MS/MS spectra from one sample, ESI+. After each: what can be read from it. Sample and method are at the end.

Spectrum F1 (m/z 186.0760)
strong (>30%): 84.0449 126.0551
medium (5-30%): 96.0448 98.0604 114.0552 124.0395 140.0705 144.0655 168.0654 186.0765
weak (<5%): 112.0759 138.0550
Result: The ion is C8H12NO4+. Estimated probability 1.00. Observed at 5.4 min.
Structure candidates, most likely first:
  CC(=O)NC1C2OCC(O2)C(O)C1O as [M+H-H2O]+: 0.06
  N-acetylglucosamine, CC(=O)NC1C(O)OC(CO)C(O)C1O as [M+H-2H2O]+: 0.05
  CC(=O)NC1=CC(O)C(CO)OC1O as [M+H-H2O]+: 0.03
  none of these: 0.86

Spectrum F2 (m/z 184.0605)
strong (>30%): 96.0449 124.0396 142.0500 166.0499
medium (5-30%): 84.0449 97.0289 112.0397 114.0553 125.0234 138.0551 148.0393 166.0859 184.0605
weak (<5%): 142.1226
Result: The ion is C8H10NO4+. Estimated probability 1.00. Observed at 4.9 min.

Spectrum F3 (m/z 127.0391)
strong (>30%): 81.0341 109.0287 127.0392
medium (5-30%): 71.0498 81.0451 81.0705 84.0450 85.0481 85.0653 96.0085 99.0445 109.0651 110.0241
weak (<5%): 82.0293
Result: The ion is C6H7O3+. Possibly formed in the source. Estimated probability 0.97. Observed at 5.5 min.

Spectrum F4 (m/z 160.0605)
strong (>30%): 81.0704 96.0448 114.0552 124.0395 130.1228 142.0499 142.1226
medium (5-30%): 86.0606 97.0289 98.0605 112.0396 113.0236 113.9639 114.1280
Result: The ion is C6H10NO4+. Estimated probability 1.00. Observed at 4.9 min.

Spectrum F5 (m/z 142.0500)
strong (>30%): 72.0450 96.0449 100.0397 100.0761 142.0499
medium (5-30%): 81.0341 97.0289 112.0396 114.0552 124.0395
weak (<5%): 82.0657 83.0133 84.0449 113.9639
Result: Main product ions: 124.0395 C6H6NO2+, 114.0552 C5H8NO2+, 112.0396 C5H6NO2+, 100.0397 C4H6NO2+, 96.0449 C5H6NO+, 72.0450 C3H6NO+. The ion is C6H8NO3+. Estimated probability 0.98. Observed at 4.2 min.

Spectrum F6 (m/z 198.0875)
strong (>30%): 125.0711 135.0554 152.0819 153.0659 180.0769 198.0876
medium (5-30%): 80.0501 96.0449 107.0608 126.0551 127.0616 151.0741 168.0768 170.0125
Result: The ion is C8H12N3O3+. Estimated probability 1.00. Observed at 4.3 min.

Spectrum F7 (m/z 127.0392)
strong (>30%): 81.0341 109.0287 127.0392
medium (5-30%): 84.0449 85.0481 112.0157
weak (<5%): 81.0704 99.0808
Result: Assigned ions: 109.0287 C6H5O2+, 81.0341 C5H5O+. The ion is C6H7O3+. Estimated probability 1.00. Observed at 4.7 min.

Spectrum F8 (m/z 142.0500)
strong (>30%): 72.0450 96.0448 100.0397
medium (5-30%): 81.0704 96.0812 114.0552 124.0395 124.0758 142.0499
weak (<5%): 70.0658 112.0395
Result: The ion is C6H8NO3+. Estimated probability 0.99. Observed at 5.4 min.

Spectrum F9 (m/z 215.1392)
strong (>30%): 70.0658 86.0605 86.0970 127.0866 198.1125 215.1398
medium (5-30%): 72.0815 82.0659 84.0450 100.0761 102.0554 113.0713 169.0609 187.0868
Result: Peaks explained: 86.0970 C5H12N+, 86.0605 C4H8NO+, 70.0658 C4H8N+. Ion C10H19N2O3+, likely [M+H]+ of C10H18N2O3; structure open. Estimated probability 0.92. Observed at 5.2 min.

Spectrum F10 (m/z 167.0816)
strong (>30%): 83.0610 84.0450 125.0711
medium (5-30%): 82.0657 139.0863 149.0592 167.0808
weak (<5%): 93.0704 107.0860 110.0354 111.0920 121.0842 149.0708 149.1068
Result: The ion is C8H11N2O2+. Estimated probability 0.99. Observed at 5.3 min.

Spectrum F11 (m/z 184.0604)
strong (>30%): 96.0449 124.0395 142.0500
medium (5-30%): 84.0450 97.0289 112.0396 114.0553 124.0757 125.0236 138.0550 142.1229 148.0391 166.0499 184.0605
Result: The ion is C8H10NO4+. Estimated probability 1.00. Observed at 5.5 min.

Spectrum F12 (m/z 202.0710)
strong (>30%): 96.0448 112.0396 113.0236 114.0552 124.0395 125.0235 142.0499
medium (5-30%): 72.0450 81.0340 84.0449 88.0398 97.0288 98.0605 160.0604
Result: Assigned ions: 142.0499 C6H8NO3+, 124.0395 C6H6NO2+, 114.0552 C5H8NO2+, 96.0448 C5H6NO+. The ion is C8H12NO5+. Estimated probability 1.00. Observed at 5.5 min.
Structure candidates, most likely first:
  CC(=O)NC1C(=O)OC(CO)C(O)C1O as [M+H-H2O]+: 0.15
  CC(=O)NC1=CC(O)C(CO)OC1=O as [M+H]+: 0.12
  CC(=O)NC1C2OCC(O2)C2OC12O as [M+H]+: 0.05
  none of these: 0.68

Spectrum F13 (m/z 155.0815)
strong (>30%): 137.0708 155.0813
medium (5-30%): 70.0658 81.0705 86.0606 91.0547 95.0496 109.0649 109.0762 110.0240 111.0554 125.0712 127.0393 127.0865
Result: The ion is C7H11N2O2+. Estimated probability 1.00. Observed at 4.3 min.

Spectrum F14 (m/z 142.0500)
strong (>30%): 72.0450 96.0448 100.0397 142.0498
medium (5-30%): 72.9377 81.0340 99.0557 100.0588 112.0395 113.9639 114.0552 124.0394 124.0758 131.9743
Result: Peaks explained: 100.0397 C4H6NO2+, 72.0450 C3H6NO+. The ion is C6H8NO3+. Estimated probability 0.98. Observed at 4.6 min.

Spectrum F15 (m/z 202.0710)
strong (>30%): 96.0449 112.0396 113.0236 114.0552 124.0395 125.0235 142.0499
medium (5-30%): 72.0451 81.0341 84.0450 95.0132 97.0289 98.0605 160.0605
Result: The ion is C8H12NO5+. Estimated probability 1.00. Observed at 4.2 min.
Structure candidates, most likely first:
  CC(=O)NC1C(=O)OC(CO)C(O)C1O as [M+H-H2O]+: 0.17
  CC(=O)NC1=CC(O)C(CO)OC1=O as [M+H]+: 0.12
  CC(=O)NC1C2OCC(O2)C2OC12O as [M+H]+: 0.05
  none of these: 0.66

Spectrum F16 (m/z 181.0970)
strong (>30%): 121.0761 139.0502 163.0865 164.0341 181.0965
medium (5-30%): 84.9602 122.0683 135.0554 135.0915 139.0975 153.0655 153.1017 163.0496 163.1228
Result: The ion is C9H13N2O2+. Estimated probability 0.98. Observed at 5.0 min.

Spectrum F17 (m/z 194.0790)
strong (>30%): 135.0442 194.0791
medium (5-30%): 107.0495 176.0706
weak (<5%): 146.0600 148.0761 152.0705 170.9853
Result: No confident match or formula. Observed at 4.5 min.

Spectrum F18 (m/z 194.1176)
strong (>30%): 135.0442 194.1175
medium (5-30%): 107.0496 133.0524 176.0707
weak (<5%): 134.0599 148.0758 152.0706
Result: Fragments: 148.0758 C9H10NO+, 135.0442 C8H7O2+, 107.0496 C7H7O+. The ion is C11H16NO2+. Estimated probability 1.00. Observed at 5.2 min.

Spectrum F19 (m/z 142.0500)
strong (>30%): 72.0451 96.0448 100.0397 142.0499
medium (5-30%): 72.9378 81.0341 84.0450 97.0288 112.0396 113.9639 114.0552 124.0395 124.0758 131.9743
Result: The ion is C6H8NO3+. Estimated probability 0.98. Observed at 5.0 min.

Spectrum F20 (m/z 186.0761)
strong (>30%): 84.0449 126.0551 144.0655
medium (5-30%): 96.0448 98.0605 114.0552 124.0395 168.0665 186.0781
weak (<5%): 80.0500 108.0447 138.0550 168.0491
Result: Fragment formulas: 126.0551 C6H8NO2+, 84.0449 C4H6NO+. The ion is C8H12NO4+. Estimated probability 1.00. Observed at 5.0 min.

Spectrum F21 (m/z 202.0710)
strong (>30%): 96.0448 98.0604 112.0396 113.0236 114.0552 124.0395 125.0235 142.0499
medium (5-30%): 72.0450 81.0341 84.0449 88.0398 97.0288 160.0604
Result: Assigned ions: 142.0499 C6H8NO3+, 124.0395 C6H6NO2+, 114.0552 C5H8NO2+, 96.0448 C5H6NO+. The ion is C8H12NO5+. Estimated probability 1.00. Observed at 4.6 min.
Structure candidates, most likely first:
  CC(=O)NC1C(=O)OC(CO)C(O)C1O as [M+H-H2O]+: 0.17
  CC(=O)NC1=CC(O)C(CO)OC1=O as [M+H]+: 0.12
  CC(=O)NC1C2OCC(O2)C2OC12O as [M+H]+: 0.05
  none of these: 0.66

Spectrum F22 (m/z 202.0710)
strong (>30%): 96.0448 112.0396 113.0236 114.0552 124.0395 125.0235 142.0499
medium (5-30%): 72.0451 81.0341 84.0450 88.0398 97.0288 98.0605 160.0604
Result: The ion is C8H12NO5+. Estimated probability 1.00. Observed at 5.0 min.
Structure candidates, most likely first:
  CC(=O)NC1C(=O)OC(CO)C(O)C1O as [M+H-H2O]+: 0.17
  CC(=O)NC1=CC(O)C(CO)OC1=O as [M+H]+: 0.12
  CC(=O)NC1C2OCC(O2)C2OC12O as [M+H]+: 0.05
  none of these: 0.66

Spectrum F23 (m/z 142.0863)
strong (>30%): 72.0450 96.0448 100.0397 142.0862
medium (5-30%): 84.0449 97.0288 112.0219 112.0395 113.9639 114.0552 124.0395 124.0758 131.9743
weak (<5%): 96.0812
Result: The ion is C7H12NO2+. Estimated probability 0.99. Observed at 5.2 min.

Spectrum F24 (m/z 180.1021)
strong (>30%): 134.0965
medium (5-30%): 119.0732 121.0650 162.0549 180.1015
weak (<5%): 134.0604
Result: Ion C10H14NO2+, likely [M+H]+ of C10H13NO2; structure open. Class: Carboxylic acids and derivatives. Estimated probability 0.96. Observed at 4.4 min.

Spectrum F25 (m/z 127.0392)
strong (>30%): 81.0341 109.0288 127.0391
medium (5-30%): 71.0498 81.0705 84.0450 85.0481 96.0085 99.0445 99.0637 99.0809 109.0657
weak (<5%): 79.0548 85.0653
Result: The ion is C6H7O3+. Estimated probability 1.00. Observed at 4.3 min.

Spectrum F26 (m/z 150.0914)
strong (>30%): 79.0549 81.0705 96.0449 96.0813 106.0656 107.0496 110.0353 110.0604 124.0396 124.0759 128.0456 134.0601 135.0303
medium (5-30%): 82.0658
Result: The ion is C9H12NO+. Estimated probability 0.98. Observed at 4.8 min.

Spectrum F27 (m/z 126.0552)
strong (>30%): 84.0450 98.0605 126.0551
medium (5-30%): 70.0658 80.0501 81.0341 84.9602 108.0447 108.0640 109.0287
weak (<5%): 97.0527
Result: The ion is C6H8NO2+. Estimated probability 1.00. Observed at 4.4 min.

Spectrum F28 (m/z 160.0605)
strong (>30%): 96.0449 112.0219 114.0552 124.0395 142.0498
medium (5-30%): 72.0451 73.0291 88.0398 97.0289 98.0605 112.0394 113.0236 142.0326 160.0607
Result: The ion is C6H10NO4+. Estimated probability 1.00. Observed at 5.4 min.

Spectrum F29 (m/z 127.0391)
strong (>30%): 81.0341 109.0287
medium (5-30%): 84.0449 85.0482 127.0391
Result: The ion is C6H7O3+. Estimated probability 1.00. Observed at 5.1 min.

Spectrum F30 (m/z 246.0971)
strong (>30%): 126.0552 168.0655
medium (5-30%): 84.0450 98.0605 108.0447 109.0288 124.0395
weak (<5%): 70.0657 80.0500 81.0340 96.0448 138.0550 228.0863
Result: The ion is C10H16NO6+. Class: Organooxygen compounds. Estimated probability 1.00. Observed at 5.2 min.

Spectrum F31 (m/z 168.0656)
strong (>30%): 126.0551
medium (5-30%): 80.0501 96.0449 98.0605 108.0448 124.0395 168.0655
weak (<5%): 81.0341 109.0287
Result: The ion is C8H10NO3+. Estimated probability 0.99. Observed at 5.5 min.

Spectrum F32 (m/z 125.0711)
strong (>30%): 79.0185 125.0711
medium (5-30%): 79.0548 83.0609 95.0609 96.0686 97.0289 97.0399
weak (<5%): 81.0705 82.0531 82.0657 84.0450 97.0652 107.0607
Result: Assigned ions: 97.0399 C4H5N2O+, 83.0609 C4H7N2+, 79.0185 C5H3O+. The ion is C6H9N2O+. Estimated probability 0.95. Observed at 5.5 min.
Structure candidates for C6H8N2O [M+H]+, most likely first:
  Cn1cnc(CC=O)c1: 0.12
  none of these: 0.88

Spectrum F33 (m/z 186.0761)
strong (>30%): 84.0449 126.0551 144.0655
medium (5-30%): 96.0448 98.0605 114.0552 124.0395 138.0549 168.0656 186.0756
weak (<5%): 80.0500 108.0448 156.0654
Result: Fragment formulas: 126.0551 C6H8NO2+, 84.0449 C4H6NO+. The ion is C8H12NO4+. Estimated probability 1.00. Observed at 4.6 min.

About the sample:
Organism or sample type: Streptomyces sp. 11-1-2
Mass spectrometer: Q Exactive
Medium: yeast extract-malt extract-starch agar
Time: 14 days
Material: agar culture ethyl acetate extract
Strain: 11-1-2
Genotype: wild type
Title: Metabolomics of plant pathogen Streptomyces sp. 11-1-2
Repository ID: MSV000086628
